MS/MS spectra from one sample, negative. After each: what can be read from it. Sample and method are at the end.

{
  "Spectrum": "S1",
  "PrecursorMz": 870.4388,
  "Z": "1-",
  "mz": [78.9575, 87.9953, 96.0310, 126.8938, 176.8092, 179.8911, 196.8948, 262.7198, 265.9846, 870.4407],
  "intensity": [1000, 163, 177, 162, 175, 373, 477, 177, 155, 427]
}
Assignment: Unassigned. RT = 6.6 min CE 40.

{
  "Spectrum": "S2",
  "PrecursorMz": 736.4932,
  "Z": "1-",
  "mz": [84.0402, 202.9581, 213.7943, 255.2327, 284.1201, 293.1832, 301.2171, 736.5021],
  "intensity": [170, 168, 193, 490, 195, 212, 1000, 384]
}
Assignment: Peaks explained: 301.2171 C20H29O2-, 255.2327 C16H31O2-. C41H71NO8P-; most likely C41H72NO8P as [M-H]-. No structure assigned. Likely class: Glycerophospholipids. Confidence 0.92. RT = 6.4 min CE 40.

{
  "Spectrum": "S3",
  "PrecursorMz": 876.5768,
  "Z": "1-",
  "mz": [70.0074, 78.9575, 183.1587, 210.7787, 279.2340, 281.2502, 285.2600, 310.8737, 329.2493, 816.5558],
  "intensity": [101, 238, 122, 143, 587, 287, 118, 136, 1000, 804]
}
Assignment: Main product ions: 816.5558 C47H79NO8P-, 329.2493 C22H33O2-. [M+HCOO]- of PC 18:2_22:5, C48H82NO8P (rule-based lipid annotation). RT = 6.4 min CE 40.

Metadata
Species: Mus musculus
Instrument: Thermo Q Exactive Plus Orbitrap
Preparation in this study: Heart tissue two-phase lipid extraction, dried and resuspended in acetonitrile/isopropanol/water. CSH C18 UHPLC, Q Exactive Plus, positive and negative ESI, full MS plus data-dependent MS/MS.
Sample: method: negative ion mode, reversed phase C18; time: 2 weeks post-surgery; genotype: Fgf21 floxed control (wild type); material: heart; treatment: sham surgery (control)
Project: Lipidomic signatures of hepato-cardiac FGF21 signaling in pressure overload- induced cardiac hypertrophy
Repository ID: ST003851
